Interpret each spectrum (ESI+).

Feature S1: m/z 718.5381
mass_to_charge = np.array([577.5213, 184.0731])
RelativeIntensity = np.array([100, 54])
label = ["C37H69O4+", "C5H15NO4P+"]
-> The ion is C39H77NO8P+. Likely class: Glycerophospholipids. Retention time: 410 s.

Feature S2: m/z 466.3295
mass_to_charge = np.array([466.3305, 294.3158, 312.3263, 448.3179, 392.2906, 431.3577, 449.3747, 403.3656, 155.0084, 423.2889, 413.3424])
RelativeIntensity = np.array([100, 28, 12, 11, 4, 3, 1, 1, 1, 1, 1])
label = ["C23H49NO6P+ (precursor)", "C20H40N+", "C20H42NO+", "C23H47NO5P+ (H2O lost)", "C20H43NO4P+ (C3H6O2 lost)", "", "", "", "", "", ""]
-> C23H49NO6P+; most likely C23H48NO6P as [M+H]+. No structure assigned. Likely class: Glycerophospholipids. Retention time: 173 s.

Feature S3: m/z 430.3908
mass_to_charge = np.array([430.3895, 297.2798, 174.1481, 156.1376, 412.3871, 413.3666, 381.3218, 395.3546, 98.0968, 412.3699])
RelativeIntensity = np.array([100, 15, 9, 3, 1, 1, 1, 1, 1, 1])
label = ["C25H52NO4+ (precursor)", "C19H37O2+", "C9H20NO2+", "C9H18NO+", "", "", "", "", "C6H12N+", ""]
-> C25H52NO4+; most likely C25H51NO4 as [M+H]+. No structure assigned. Likely class: Fatty Acyls. Retention time: 243 s.
Candidates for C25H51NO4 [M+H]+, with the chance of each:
- CCCCCCCCCCCCCCCC(=O)OC(C)CN(CC(C)O)CC(C)O (in silico), p=0.17
- other, p=0.83

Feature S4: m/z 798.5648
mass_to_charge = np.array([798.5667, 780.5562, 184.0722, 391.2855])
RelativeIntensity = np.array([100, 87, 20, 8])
label = ["C44H81NO9P+ (precursor)", "C44H79NO8P+ (H2O lost)", "C9H12O4+•", "C24H39O4+"]
-> C44H81NO9P+; most likely C44H80NO9P as [M+H]+. No structure assigned. Likely class: Glycerophospholipids. Retention time: 297 s.

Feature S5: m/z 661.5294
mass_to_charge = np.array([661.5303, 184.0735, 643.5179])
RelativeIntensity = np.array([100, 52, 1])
label = ["C36H74N2O6P+ (precursor)", "C5H15NO4P+", ""]
-> C36H74N2O6P+; most likely C36H73N2O6P as [M+H]+. No structure assigned. Likely class: Sphingolipids. Retention time: 284 s.

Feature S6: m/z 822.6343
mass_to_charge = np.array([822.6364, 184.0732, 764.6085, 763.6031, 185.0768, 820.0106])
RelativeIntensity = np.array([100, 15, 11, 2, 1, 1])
label = ["C48H89NO7P+ (precursor)", "C5H15NO4P+", "C46H85O6P+•", "C46H84O6P+ (C2H5NO lost)", "", ""]
-> Lipid: PC O-40:5 (C48H88NO7P, [M+H]+). Retention time: 432 s.

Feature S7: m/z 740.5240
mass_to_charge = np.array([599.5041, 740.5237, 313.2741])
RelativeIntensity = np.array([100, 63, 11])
label = ["C39H67O4+", "C41H75NO8P+ (precursor)", "C19H37O3+"]
-> The ion is C41H75NO8P+. Likely class: Glycerophospholipids. Retention time: 382 s.

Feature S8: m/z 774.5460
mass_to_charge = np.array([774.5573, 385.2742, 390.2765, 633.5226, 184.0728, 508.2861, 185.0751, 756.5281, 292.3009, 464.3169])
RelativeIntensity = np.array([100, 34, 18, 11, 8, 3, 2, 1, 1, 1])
label = ["", "C25H37O3+", "C20H41NO4P+", "", "C5H15NO4P+", "", "", "", "", ""]
-> The ion is C45H77NO7P+. Retention time: 398 s.

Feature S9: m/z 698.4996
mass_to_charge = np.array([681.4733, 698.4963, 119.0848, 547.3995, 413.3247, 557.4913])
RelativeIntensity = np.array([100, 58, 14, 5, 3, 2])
label = ["C42H65O7+ (NH3 lost)", "C42H68NO7+ (precursor)", "C9H11+", "C33H55O6+", "", ""]
-> Best ion formula, uncertain: C42H68NO7+. Retention time: 367 s.

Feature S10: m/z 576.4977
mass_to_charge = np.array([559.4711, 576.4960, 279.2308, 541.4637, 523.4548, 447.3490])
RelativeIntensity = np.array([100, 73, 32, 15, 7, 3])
label = ["C36H63O4+ (NH3 lost)", "C36H66NO4+ (precursor)", "C18H31O2+", "C36H61O3+ (H2O + NH3 lost)", "", ""]
-> C36H66NO4+; most likely C36H62O4 as [M+NH4]+. No structure assigned. Likely class: Fatty Acyls. Retention time: 259 s.

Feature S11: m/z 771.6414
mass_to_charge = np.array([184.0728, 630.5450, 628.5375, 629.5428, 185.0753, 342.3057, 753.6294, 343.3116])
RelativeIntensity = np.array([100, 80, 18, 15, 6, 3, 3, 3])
label = ["C5H15NO4P+", "", "", "", "", "", "", ""]
-> [M+H]+ of SM 39:2;O2, C44H87N2O6P (rule-based lipid annotation). Retention time: 416 s.

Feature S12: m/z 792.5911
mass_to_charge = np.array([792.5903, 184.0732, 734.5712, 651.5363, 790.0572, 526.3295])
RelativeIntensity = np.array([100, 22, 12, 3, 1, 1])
label = ["C46H83NO7P+ (precursor)", "C5H15NO4P+", "", "C43H71O4+", "", ""]
-> ether phosphatidylcholine; PC O-38:6; C46H82NO7P; [M+H]+. Retention time: 393 s.

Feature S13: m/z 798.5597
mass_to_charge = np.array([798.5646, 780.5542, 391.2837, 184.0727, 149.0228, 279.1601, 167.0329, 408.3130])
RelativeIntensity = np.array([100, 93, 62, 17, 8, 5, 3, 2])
label = ["C44H81NO9P+ (precursor)", "C44H79NO8P+ (H2O lost)", "C24H39O4+", "C5H15NO4P+", "C8H5O3+", "C16H23O4+", "", ""]
-> C44H81NO9P+; most likely C44H80NO9P as [M+H]+. No structure assigned. Likely class: Glycerophospholipids. Retention time: 264 s.

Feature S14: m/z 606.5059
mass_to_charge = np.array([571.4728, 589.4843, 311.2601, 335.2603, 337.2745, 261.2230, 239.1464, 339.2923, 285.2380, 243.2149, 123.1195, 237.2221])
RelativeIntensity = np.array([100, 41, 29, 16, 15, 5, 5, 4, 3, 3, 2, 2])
label = ["C37H63O4+ (H2O + NH3 lost)", "C37H65O5+ (NH3 lost)", "C22H33N+•", "", "C21H37O3+", "", "", "", "", "", "", ""]
-> The ion is C37H68NO5+. Likely class: Glycerolipids. Retention time: 407 s.

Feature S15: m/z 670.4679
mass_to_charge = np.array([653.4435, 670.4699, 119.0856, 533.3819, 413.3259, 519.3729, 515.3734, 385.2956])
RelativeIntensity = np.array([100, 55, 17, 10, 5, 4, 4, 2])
label = ["C40H61O7+ (NH3 lost)", "C40H64NO7+ (precursor)", "C9H11+", "C32H53O6+", "C24H45O5+", "", "", ""]
-> Best ion formula, uncertain: C40H64NO7+. Retention time: 324 s.

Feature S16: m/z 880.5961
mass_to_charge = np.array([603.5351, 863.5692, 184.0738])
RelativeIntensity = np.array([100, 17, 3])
label = ["C39H71O4+", "", ""]
-> C45H87NO13P+; most likely C45H83O13P as [M+NH4]+. No structure assigned. Likely class: Glycerophospholipids. Retention time: 358 s.

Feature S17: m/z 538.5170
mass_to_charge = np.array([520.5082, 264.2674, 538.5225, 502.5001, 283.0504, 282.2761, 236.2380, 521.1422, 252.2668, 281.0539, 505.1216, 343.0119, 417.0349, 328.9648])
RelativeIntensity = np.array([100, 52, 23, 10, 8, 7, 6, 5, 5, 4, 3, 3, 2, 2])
label = ["C34H66NO2+ (H2O lost)", "C18H34N+", "C34H68NO3+ (precursor)", "C34H64NO+ (2 H2O lost)", "", "", "", "", "", "", "", "", "", ""]
-> Level 3: C34H67NO3 | [M+H]+ | Cer 18:1;O2/16:0 or isomer. Retention time: 410 s.

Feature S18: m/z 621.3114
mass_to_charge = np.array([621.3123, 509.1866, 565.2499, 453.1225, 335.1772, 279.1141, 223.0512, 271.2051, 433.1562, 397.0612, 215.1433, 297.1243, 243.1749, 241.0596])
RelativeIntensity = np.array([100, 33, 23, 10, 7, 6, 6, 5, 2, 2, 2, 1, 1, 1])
label = ["C33H51O7P2+ (precursor)", "C25H35O7P2+", "C29H43O7P2+ (C4H8 lost)", "C21H27O7P2+", "C19H28O3P+", "C15H20O3P+", "C11H12O3P+", "C19H27O+", "C19H31O7P2+", "C17H19O7P2+", "C15H19O+", "", "", ""]
-> C33H51O7P2+; most likely C33H50O7P2 as [M+H]+. No structure assigned. Likely class: Benzene and substituted derivatives. Retention time: 276 s.
Candidates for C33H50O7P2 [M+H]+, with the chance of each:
- CC(C)(C)c1ccc(OP2OCC3(CO2)COP(=O)(Oc2ccc(C(C)(C)C)cc2C(C)(C)C)OC3)c(C(C)(C)C)c1, p=0.30
- CC(C)(C)c1ccc(OP2(=O)OCC3(CO2)COP(=O)(c2ccc(C(C)(C)C)cc2C(C)(C)C)OC3)c(C(C)(C)C)c1 (in silico), p=0.04
- other, p=0.66

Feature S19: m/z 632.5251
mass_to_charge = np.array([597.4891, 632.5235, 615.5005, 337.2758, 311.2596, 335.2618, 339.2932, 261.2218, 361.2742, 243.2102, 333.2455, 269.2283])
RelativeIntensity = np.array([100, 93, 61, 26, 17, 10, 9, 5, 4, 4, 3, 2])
label = ["C39H65O4+ (H2O + NH3 lost)", "C39H70NO5+ (precursor)", "C39H67O5+ (NH3 lost)", "C24H35N+•", "C19H35O3+", "C24H33N+•", "", "C18H29O+", "C23H37O3+", "", "", ""]
-> The ion is C39H70NO5+. Likely class: Glycerolipids. Retention time: 421 s.

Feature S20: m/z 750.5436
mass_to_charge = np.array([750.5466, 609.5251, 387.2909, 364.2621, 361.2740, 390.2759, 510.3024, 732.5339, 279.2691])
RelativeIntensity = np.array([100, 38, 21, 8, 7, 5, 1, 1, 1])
label = ["C43H77NO7P+ (precursor)", "C41H69O3+", "C25H39O3+", "", "C23H37O3+", "C20H41NO4P+", "", "", ""]
-> C43H77NO7P+; most likely C43H76NO7P as [M+H]+. No structure assigned. Likely class: Glycerophospholipids. Retention time: 400 s.

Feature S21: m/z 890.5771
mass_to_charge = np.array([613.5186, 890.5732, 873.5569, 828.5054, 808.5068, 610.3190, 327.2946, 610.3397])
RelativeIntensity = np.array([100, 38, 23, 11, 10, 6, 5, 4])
label = ["C40H69O4+", "C46H85NO13P+ (precursor)", "", "C43H75NO12P+ (C3H10O lost)", "", "", "", ""]
-> Fragments are those of a phosphatidylinositol. Mass fits PI 37:4, C46H81O13P, as [M+NH4]+. Retention time: 338 s.

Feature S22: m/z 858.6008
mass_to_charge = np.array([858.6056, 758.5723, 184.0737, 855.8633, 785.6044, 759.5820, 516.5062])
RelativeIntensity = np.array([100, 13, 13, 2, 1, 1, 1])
label = ["C50H85NO8P+ (precursor)", "", "C5H15NO4P+", "", "", "", ""]
-> [M+H]+ of PC 42:8, C50H84NO8P (rule-based lipid annotation). Retention time: 371 s.

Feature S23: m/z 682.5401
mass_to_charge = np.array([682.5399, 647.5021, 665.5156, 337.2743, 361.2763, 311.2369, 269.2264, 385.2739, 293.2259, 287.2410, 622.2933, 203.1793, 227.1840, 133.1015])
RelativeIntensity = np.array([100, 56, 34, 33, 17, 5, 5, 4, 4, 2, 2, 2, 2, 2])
label = ["C43H72NO5+ (precursor)", "C43H67O4+ (H2O + NH3 lost)", "C43H69O5+ (NH3 lost)", "C21H37O3+", "C26H35N+•", "C22H31O+", "C20H29+", "C25H37O3+", "C22H29+", "", "", "", "", ""]
-> The ion is C43H72NO5+. Likely class: Glycerolipids. Retention time: 429 s.

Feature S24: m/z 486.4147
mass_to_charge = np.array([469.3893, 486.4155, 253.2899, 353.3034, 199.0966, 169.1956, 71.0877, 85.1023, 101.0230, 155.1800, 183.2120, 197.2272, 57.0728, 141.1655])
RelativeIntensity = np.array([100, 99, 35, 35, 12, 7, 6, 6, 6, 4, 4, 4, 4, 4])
label = ["C28H53O5+ (NH3 lost)", "C28H56NO5+ (precursor)", "C18H37+", "C22H41O3+", "C10H15O4+", "C12H25+", "", "", "C4H5O3+", "C11H23+", "", "C14H29+", "", ""]
-> C28H56NO5+; most likely C28H52O5 as [M+NH4]+. No structure assigned. Retention time: 341 s.

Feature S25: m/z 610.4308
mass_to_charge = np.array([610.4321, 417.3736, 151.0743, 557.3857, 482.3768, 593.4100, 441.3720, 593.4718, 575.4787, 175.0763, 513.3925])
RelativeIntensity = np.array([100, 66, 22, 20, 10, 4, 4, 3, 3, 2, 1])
label = ["C34H60NO8+ (precursor)", "C28H49O2+", "", "C34H53O6+ (2 H2O + NH3 lost)", "C32H50O3+•", "", "C30H49O2+", "", "", "", ""]
-> C34H60NO8+; most likely C34H56O8 as [M+NH4]+. No structure assigned. Likely class: Prenol lipids. Retention time: 179 s.
Candidates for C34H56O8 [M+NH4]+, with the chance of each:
- Cc1c(OC2OC(C(=O)O)C(O)C(O)C2O)cc2c(c1C)OC(C)(CCCC(C)CCCC(C)CCCC(C)C)CC2 (in silico), p=0.19
- other, p=0.81

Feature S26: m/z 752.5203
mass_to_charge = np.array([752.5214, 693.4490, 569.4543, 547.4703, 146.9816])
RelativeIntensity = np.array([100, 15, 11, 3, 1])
label = ["C40H76NNaO8P+ (precursor)", "C37H67NaO8P+ (C3H9N lost)", "", "", "C2H5NaO4P+"]
-> C40H76NNaO8P+; most likely C40H76NO8P as [M+Na]+. No structure assigned. Likely class: Glycerophospholipids. Retention time: 337 s.

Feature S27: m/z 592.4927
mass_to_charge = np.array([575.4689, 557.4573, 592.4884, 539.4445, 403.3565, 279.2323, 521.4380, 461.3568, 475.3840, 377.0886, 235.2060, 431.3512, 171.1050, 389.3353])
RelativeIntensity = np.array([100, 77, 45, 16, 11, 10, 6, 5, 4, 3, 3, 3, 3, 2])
label = ["C36H63O5+ (NH3 lost)", "C36H61O4+ (H2O + NH3 lost)", "C36H66NO5+ (precursor)", "C36H59O3+ (2 H2O + NH3 lost)", "C27H47O2+", "C18H31O2+", "C36H57O2+ (H9NO3 lost)", "", "", "", "", "", "", ""]
-> C36H66NO5+; most likely C36H62O5 as [M+NH4]+. No structure assigned. Retention time: 174 s.

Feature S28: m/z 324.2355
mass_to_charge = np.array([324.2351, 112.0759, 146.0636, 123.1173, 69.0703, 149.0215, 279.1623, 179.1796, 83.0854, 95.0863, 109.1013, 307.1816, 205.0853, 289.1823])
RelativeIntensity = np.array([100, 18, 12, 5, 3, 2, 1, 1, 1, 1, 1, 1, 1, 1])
label = ["C19H34NOS+ (precursor)", "C6H10NO+", "C6H12NOS+", "C9H15+", "C5H9+", "", "", "C13H23+", "C6H11+", "C7H11+", "C8H13+", "", "", ""]
-> Best ion formula, uncertain: C19H34NOS+. Retention time: 209 s.

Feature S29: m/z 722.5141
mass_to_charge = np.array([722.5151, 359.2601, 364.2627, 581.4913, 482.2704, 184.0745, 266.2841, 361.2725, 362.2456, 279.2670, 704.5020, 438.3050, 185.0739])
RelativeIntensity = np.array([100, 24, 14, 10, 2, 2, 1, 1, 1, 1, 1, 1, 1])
label = ["C41H73NO7P+ (precursor)", "", "", "", "", "", "C18H36N+", "C23H37O3+", "C18H37NO4P+", "C19H35O+", "C41H71NO6P+ (H2O lost)", "", ""]
-> The ion is C41H73NO7P+. Likely class: Glycerophospholipids. Retention time: 380 s.

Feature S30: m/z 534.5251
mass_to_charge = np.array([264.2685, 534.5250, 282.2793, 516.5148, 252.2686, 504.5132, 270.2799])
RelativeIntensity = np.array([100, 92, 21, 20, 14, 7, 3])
label = ["C18H34N+", "C35H68NO2+ (precursor)", "C18H36NO+", "C35H66NO+ (H2O lost)", "C17H34N+", "C34H66NO+ (CH2O lost)", ""]
-> The ion is C35H68NO2+. Likely class: Sphingolipids. Retention time: 425 s.

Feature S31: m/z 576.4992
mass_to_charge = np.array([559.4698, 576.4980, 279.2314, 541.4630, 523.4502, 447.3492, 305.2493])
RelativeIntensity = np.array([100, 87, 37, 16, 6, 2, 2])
label = ["C36H63O4+ (NH3 lost)", "C36H66NO4+ (precursor)", "C18H31O2+", "C36H61O3+ (H2O + NH3 lost)", "C36H59O2+ (2 H2O + NH3 lost)", "", ""]
-> C36H66NO4+; most likely C36H62O4 as [M+NH4]+. No structure assigned. Likely class: Fatty Acyls. Retention time: 228 s.

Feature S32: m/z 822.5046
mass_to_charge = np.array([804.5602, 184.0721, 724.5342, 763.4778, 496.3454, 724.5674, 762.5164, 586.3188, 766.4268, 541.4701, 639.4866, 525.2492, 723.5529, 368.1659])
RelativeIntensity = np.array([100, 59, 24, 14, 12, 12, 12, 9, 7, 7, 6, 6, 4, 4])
label = ["", "C9H12O4+•", "", "", "", "", "", "", "", "", "", "", "", "C25H22NO2+"]
-> Fragments are those of a phosphatidylcholine. Mass fits PC 40:12, C48H72NO8P, as [M+H]+. Sum composition; the individual chains are not resolved. Retention time: 317 s.

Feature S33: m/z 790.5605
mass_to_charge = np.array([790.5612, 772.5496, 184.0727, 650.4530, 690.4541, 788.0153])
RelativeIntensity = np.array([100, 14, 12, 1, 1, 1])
label = ["C42H81NO10P+ (precursor)", "C42H79NO9P+ (H2O lost)", "C5H15NO4P+", "", "", ""]
-> The ion is C42H81NO10P+. Likely class: Glycerophospholipids. Retention time: 216 s.

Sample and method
Run type: pooled QC
Method: reversed-phase LC-MS positive mode QTOF
Title: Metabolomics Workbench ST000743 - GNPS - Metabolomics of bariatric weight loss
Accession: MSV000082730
